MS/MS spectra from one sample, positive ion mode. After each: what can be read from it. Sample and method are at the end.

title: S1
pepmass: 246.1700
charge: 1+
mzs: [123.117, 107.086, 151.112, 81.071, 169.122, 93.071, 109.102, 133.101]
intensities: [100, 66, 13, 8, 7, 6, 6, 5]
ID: The ion is C12H24NO4+. Likely class: Prenol lipids. It comes off at 5.6 min.
Fragment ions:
- 81.071 = C6H9+
- 93.071 = C7H9+
- 107.086 = C8H11+
- 109.102 = C8H13+
- 123.117 = C9H15+
- 133.101 = C10H13+
- 151.112 = C10H15O+ (C2H9NO3 lost)
- 169.122 = C10H17O2+ (C2H7NO2 lost)

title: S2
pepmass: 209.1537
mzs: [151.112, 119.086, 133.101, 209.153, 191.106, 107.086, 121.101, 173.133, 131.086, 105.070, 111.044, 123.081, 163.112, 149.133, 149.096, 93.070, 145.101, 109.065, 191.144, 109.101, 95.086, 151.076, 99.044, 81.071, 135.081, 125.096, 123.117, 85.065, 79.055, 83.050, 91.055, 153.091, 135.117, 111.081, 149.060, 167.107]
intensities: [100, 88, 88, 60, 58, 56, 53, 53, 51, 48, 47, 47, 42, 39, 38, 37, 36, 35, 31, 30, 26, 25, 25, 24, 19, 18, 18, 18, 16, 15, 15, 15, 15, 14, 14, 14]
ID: No confident match or formula. It comes off at 5.8 min.

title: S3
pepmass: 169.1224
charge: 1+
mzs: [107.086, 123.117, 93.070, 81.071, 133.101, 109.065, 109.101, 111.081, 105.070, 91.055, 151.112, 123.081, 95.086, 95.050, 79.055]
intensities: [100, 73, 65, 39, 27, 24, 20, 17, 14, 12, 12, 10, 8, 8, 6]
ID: Likely formula C10H16O2 ([M+H]+, ion C10H17O2+). It comes off at 5.8 min.
Fragment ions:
- 79.055 = C6H7+ (C4H10O2 lost)
- 81.071 = C6H9+ (C4H8O2 lost)
- 91.055 = C7H7+ (C3H10O2 lost)
- 93.070 = C7H9+ (C3H8O2 lost)
- 95.050 = C6H7O+ (C4H10O lost)
- 95.086 = C7H11+ (C3H6O2 lost)
- 105.070 = C8H9+ (C2H8O2 lost)
- 107.086 = C8H11+ (C2H6O2 lost)
- 109.065 = C7H9O+ (C3H8O lost)
- 109.101 = C8H13+ (C2H4O2 lost)
- 111.081 = C7H11O+ (C3H6O lost)
- 123.081 = C8H11O+ (C2H6O lost)
- 123.117 = C9H15+ (CH2O2 lost)
- 133.101 = C10H13+ (2 H2O lost)
- 151.112 = C10H15O+ (H2O lost)

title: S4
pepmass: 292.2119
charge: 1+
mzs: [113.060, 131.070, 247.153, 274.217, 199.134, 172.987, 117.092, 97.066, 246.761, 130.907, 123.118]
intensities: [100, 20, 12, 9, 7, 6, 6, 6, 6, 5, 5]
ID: Likely formula C14H26O5 ([M+NH4]+, ion C14H30NO5+). It comes off at 5.9 min.
Fragment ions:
- 97.066 = C6H9O+
- 113.060 = C6H9O2+
- 117.092 = C6H13O2+
- 123.118 = C9H15+
- 131.070 = C6H11O3+
- 199.134 = C11H19O3+ (C3H11NO2 lost)

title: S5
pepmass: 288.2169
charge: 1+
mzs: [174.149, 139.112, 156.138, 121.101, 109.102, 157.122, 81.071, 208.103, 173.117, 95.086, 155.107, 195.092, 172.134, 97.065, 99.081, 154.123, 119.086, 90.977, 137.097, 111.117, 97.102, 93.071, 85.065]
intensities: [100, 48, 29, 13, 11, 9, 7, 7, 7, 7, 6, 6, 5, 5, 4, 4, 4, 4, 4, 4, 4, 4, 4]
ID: The ion is C15H30NO4+. It comes off at 6.2 min.
Fragment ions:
- 81.071 = C6H9+
- 95.086 = C7H11+
- 97.065 = C6H9O+
- 99.081 = C6H11O+
- 109.102 = C8H13+
- 121.101 = C9H13+
- 139.112 = C9H15O+
- 154.123 = C9H16NO+
- 155.107 = C9H15O2+
- 156.138 = C9H18NO+
- 157.122 = C9H17O2+
- 172.134 = C9H18NO2+
- 173.117 = C9H17O3+
- 174.149 = C9H20NO2+

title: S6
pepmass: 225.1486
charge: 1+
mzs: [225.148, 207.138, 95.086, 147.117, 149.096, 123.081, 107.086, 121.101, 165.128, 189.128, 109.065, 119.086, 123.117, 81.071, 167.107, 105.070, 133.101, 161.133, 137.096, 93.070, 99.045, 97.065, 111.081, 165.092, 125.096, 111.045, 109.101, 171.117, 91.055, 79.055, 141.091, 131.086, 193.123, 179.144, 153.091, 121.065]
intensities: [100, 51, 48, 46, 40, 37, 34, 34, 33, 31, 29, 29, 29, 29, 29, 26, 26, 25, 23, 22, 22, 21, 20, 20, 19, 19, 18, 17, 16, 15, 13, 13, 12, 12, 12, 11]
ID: No confident match or formula. It comes off at 6.2 min.

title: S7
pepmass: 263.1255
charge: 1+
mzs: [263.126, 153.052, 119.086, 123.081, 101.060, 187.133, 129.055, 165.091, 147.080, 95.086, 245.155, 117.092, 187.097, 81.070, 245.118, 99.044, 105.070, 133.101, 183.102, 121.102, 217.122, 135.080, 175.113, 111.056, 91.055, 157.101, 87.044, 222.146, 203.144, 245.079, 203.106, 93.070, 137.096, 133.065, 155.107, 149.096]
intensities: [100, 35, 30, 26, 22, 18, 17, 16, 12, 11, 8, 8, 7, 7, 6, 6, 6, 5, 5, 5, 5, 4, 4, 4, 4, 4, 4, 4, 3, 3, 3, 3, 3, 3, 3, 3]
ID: The ion is C13H20NaO4+. This ion alone may not settle the call. It comes off at 6.4 min.
Fragment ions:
- 81.070 = C6H9+
- 87.044 = C4H7O2+
- 91.055 = C7H7+
- 93.070 = C7H9+
- 95.086 = C7H11+
- 99.044 = C5H7O2+
- 101.060 = C5H9O2+
- 105.070 = C8H9+
- 117.092 = C6H13O2+
- 119.086 = C9H11+
- 121.102 = C9H13+
- 123.081 = C8H11O+
- 129.055 = C6H9O3+
- 133.065 = C9H9O+
- 133.101 = C10H13+
- 135.080 = C9H11O+
- 137.096 = C9H13O+
- 147.080 = C10H11O+
- 149.096 = C10H13O+
- 153.052 = C6H10NaO3+
- 155.107 = C9H15O2+
- 157.101 = C12H13+
- 165.091 = C10H13O2+ (C3H7NaO2 lost)
- 175.113 = C12H15O+ (CH5NaO3 lost)
- 183.102 = C10H15O3+ (C3H5NaO lost)
- 187.097 = C9H15O4+ (C4H5Na lost)
- 187.133 = C10H19O3+ (C3HNaO lost)
- 203.106 = C13H15O2+ (H5NaO2 lost)
- 263.126 = C13H20NaO4+ precursor

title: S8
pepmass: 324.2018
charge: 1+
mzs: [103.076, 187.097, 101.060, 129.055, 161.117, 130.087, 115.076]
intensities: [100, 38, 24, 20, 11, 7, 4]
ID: Likely formula C14H26O7 ([M+NH4]+, ion C14H30NO7+). It comes off at 6.4 min.
Fragment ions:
- 101.060 = C5H9O2+
- 103.076 = C5H11O2+
- 115.076 = C6H11O2+
- 129.055 = C6H9O3+
- 161.117 = C8H17O3+

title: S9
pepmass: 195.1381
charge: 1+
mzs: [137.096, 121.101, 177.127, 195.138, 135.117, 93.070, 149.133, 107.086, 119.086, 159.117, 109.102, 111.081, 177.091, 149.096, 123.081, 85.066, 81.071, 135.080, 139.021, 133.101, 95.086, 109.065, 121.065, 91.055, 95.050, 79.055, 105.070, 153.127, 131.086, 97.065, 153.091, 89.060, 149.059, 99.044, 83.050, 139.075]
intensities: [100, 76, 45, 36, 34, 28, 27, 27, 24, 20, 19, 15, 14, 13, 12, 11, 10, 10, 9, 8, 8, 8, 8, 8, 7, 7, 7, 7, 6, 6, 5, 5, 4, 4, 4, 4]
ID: The ion is C12H19O2+. It comes off at 6.5 min.
Fragment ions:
- 79.055 = C6H7+
- 81.071 = C6H9+
- 85.066 = C5H9O+
- 91.055 = C7H7+
- 93.070 = C7H9+
- 95.050 = C6H7O+
- 95.086 = C7H11+
- 97.065 = C6H9O+ (C6H10O lost)
- 105.070 = C8H9+ (C4H10O2 lost)
- 107.086 = C8H11+ (C4H8O2 lost)
- 109.065 = C7H9O+ (C5H10O lost)
- 109.102 = C8H13+ (C4H6O2 lost)
- 111.081 = C7H11O+ (C5H8O lost)
- 119.086 = C9H11+ (C3H8O2 lost)
- 121.065 = C8H9O+ (C4H10O lost)
- 121.101 = C9H13+ (C3H6O2 lost)
- 123.081 = C8H11O+ (C4H8O lost)
- 131.086 = C10H11+ (C2H8O2 lost)
- 133.101 = C10H13+ (C2H6O2 lost)
- 135.080 = C9H11O+ (C3H8O lost)
- 135.117 = C10H15+ (C2H4O2 lost)
- 137.096 = C9H13O+ (C3H6O lost)
- 149.096 = C10H13O+ (C2H6O lost)
- 149.133 = C11H17+ (CH2O2 lost)
- 153.091 = C9H13O2+ (C3H6 lost)
- 153.127 = C10H17O+ (C2H2O lost)
- 159.117 = C12H15+ (2 H2O lost)
- 177.127 = C12H17O+ (H2O lost)
- 195.138 = C12H19O2+ precursor

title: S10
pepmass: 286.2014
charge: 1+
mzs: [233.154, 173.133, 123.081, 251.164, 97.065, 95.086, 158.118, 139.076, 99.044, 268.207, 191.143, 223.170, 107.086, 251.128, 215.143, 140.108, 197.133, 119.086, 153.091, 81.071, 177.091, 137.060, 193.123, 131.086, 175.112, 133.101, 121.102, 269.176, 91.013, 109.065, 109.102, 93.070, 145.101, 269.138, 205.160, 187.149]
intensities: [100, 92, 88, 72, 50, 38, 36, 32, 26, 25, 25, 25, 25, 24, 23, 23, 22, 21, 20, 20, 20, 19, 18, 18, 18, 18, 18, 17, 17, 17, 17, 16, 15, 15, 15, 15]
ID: The ion is C15H28NO4+. It comes off at 6.6 min.
Fragment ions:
- 81.071 = C6H9+
- 93.070 = C7H9+
- 95.086 = C7H11+
- 97.065 = C6H9O+
- 99.044 = C5H7O2+
- 107.086 = C8H11+
- 109.065 = C7H9O+
- 109.102 = C8H13+
- 119.086 = C9H11+
- 121.102 = C9H13+
- 123.081 = C8H11O+
- 131.086 = C10H11+
- 133.101 = C10H13+
- 137.060 = C8H9O2+
- 139.076 = C8H11O2+
- 145.101 = C11H13+
- 153.091 = C9H13O2+
- 158.118 = C8H16NO2+
- 173.133 = C13H17+
- 175.112 = C12H15O+
- 187.149 = C14H19+ (CH9NO4 lost)
- 191.143 = C13H19O+ (C2H9NO3 lost)
- 193.123 = C12H17O2+ (C3H11NO2 lost)
- 197.133 = C15H17+ (H11NO4 lost)
- 205.160 = C14H21O+ (CH7NO3 lost)
- 215.143 = C15H19O+ (H9NO3 lost)
- 223.170 = C14H23O2+ (CH5NO2 lost)
- 233.154 = C15H21O2+ (2 H2O + NH3 lost)
- 269.176 = C15H25O4+ (NH3 lost)

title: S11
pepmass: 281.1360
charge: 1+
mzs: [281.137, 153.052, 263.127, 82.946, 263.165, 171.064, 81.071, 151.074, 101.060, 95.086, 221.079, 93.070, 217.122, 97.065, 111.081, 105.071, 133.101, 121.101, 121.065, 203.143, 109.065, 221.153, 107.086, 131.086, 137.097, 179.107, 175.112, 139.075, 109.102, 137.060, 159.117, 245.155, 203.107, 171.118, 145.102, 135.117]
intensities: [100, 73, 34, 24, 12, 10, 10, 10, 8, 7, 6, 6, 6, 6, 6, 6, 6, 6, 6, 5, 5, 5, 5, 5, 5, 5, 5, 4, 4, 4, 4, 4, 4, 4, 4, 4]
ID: The ion is C13H22NaO5+. This ion alone may not settle the call. It comes off at 6.6 min.
Fragment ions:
- 81.071 = C6H9+
- 93.070 = C7H9+
- 95.086 = C7H11+
- 97.065 = C6H9O+
- 101.060 = C5H9O2+
- 105.071 = C8H9+
- 107.086 = C8H11+
- 109.065 = C7H9O+
- 109.102 = C8H13+
- 111.081 = C7H11O+
- 121.065 = C8H9O+
- 121.101 = C9H13+
- 131.086 = C10H11+
- 133.101 = C10H13+
- 135.117 = C10H15+
- 137.060 = C8H9O2+
- 137.097 = C9H13O+
- 139.075 = C8H11O2+
- 145.102 = C11H13+
- 151.074 = C7H12NaO2+
- 153.052 = C6H10NaO3+
- 159.117 = C12H15+
- 171.064 = C6H12NaO4+
- 175.112 = C12H15O+
- 179.107 = C11H15O2+
- 203.107 = C13H15O2+ (H7NaO3 lost)
- 221.079 = C10H14NaO4+ (C3H8O lost)
- 263.127 = C13H20NaO4+ (H2O lost)
- 281.137 = C13H22NaO5+ precursor

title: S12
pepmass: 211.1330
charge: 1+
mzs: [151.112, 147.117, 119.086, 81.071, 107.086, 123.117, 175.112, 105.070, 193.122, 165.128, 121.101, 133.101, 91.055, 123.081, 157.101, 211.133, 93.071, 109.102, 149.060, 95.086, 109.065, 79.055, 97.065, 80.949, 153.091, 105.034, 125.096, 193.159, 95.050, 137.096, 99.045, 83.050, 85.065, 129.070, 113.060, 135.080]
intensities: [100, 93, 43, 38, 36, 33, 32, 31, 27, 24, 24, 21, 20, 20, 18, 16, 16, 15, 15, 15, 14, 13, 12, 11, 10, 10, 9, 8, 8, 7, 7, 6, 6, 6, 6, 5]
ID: Likely formula C12H18O3 ([M+H]+, ion C12H19O3+). It comes off at 6.8 min.
Fragment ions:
- 79.055 = C6H7+
- 81.071 = C6H9+
- 83.050 = C5H7O+
- 85.065 = C5H9O+
- 91.055 = C7H7+
- 93.071 = C7H9+
- 95.050 = C6H7O+
- 95.086 = C7H11+
- 97.065 = C6H9O+
- 99.045 = C5H7O2+
- 105.034 = C7H5O+
- 105.070 = C8H9+
- 107.086 = C8H11+
- 109.065 = C7H9O+
- 109.102 = C8H13+
- 113.060 = C6H9O2+ (C6H10O lost)
- 119.086 = C9H11+ (C3H8O3 lost)
- 121.101 = C9H13+ (C3H6O3 lost)
- 123.081 = C8H11O+ (C4H8O2 lost)
- 123.117 = C9H15+ (C3H4O3 lost)
- 125.096 = C8H13O+ (C4H6O2 lost)
- 129.070 = C10H9+ (C2H10O3 lost)
- 133.101 = C10H13+ (C2H6O3 lost)
- 135.080 = C9H11O+ (C3H8O2 lost)
- 137.096 = C9H13O+ (C3H6O2 lost)
- 147.117 = C11H15+ (CH2O2 + H2O lost)
- 149.060 = C9H9O2+ (C3H10O lost)
- 151.112 = C10H15O+ (C2H4O2 lost)
- 153.091 = C9H13O2+ (C3H6O lost)
- 157.101 = C12H13+ (3 H2O lost)
- 165.128 = C11H17O+ (CH2O2 lost)
- 175.112 = C12H15O+ (2 H2O lost)
- 193.122 = C12H17O2+ (H2O lost)
- 211.133 = C12H19O3+ precursor

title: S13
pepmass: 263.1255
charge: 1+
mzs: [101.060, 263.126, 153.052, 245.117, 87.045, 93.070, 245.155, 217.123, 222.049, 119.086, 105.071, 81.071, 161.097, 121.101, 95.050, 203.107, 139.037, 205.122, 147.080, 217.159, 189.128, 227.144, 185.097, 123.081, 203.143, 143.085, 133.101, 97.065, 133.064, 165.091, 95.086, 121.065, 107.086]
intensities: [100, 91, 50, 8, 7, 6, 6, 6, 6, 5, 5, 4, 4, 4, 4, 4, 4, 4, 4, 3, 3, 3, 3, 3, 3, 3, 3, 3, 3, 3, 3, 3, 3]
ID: The ion is C13H20NaO4+. This ion alone may not settle the call. It comes off at 6.8 min.
Fragment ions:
- 81.071 = C6H9+
- 87.045 = C4H7O2+
- 93.070 = C7H9+
- 101.060 = C5H9O2+
- 105.071 = C8H9+
- 119.086 = C9H11+
- 121.101 = C9H13+
- 153.052 = C6H10NaO3+
- 161.097 = C11H13O+
- 245.117 = C13H18NaO3+ (H2O lost)
- 263.126 = C13H20NaO4+ precursor

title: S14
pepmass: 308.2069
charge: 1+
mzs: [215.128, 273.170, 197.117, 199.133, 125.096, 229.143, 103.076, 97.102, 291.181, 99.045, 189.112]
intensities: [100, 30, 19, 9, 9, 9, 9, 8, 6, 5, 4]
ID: Likely formula C14H26O6 ([M+NH4]+, ion C14H30NO6+). Likely class: Hydroxy acids and derivatives. It comes off at 6.8 min.
Candidates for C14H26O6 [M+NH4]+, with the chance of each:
- COCCOCCOC(=O)CCCCCCCC(=O)O (in silico) (0.13)
- something else (0.87)
Fragment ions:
- 97.102 = C7H13+
- 99.045 = C5H7O2+
- 103.076 = C5H11O2+
- 125.096 = C8H13O+
- 197.117 = C11H17O3+
- 199.133 = C11H19O3+
- 215.128 = C11H19O4+ (C3H11NO2 lost)
- 229.143 = C12H21O4+ (C2H9NO2 lost)
- 273.170 = C14H25O5+ (H2O + NH3 lost)
- 291.181 = C14H27O6+ (NH3 lost)

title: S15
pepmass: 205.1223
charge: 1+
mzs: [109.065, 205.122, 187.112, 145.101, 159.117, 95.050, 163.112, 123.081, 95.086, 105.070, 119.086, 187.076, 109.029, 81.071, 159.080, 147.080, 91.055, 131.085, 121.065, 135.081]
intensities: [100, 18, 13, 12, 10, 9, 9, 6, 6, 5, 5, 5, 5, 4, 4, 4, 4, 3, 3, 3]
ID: The ion is C13H17O2+. It comes off at 6.8 min.
Fragment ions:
- 81.071 = C6H9+
- 95.050 = C6H7O+
- 95.086 = C7H11+
- 105.070 = C8H9+
- 109.029 = C6H5O2+ (C7H12 lost)
- 109.065 = C7H9O+ (C6H8O lost)
- 119.086 = C9H11+ (C4H6O2 lost)
- 123.081 = C8H11O+ (C5H6O lost)
- 145.101 = C11H13+ (C2H4O2 lost)
- 147.080 = C10H11O+ (C3H6O lost)
- 159.080 = C11H11O+ (C2H6O lost)
- 159.117 = C12H15+ (CH2O2 lost)
- 163.112 = C11H15O+ (C2H2O lost)
- 187.112 = C13H15O+ (H2O lost)
- 205.122 = C13H17O2+ precursor

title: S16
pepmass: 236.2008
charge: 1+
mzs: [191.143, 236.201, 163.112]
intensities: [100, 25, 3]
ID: The ion is C15H26NO+. It comes off at 6.9 min.
Fragment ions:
- 191.143 = C13H19O+ (C2H7N lost)
- 236.201 = C15H26NO+ precursor

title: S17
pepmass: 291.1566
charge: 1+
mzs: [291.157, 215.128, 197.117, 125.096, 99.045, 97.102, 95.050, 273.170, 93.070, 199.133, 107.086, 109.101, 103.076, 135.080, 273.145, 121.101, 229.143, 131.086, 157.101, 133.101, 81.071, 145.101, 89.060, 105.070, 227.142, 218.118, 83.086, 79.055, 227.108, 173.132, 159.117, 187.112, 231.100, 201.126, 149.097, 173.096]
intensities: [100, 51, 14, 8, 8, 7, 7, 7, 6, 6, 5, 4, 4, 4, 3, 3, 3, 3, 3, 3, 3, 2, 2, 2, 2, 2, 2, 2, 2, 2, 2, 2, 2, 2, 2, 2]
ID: The ion is C15H24NaO4+. This ion alone may not settle the call. It comes off at 7.0 min.
Fragment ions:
- 79.055 = C6H7+
- 81.071 = C6H9+
- 83.086 = C6H11+
- 93.070 = C7H9+
- 95.050 = C6H7O+
- 97.102 = C7H13+
- 99.045 = C5H7O2+
- 103.076 = C5H11O2+
- 105.070 = C8H9+
- 107.086 = C8H11+
- 109.101 = C8H13+
- 121.101 = C9H13+
- 125.096 = C8H13O+
- 131.086 = C10H11+
- 133.101 = C10H13+
- 135.080 = C9H11O+
- 145.101 = C11H13+
- 157.101 = C12H13+
- 159.117 = C12H15+
- 187.112 = C13H15O+
- 199.133 = C11H19O3+ (C4H5NaO lost)
- 215.128 = C11H19O4+ (C4H5Na lost)
- 227.142 = C14H20NaO+ (CH2O2 + H2O lost)
- 229.143 = C12H21O4+ (C3H3Na lost)
- 291.157 = C15H24NaO4+ precursor

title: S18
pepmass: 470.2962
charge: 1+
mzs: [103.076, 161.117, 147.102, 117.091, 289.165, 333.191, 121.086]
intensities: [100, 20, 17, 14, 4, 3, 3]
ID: Likely formula C21H40O10 ([M+NH4]+, ion C21H44NO10+). It comes off at 7.3 min.
Fragment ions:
- 103.076 = C5H11O2+
- 117.091 = C6H13O2+
- 147.102 = C7H15O3+
- 161.117 = C8H17O3+

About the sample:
Instrument: Q Exactive
Sample: run type: blank
Data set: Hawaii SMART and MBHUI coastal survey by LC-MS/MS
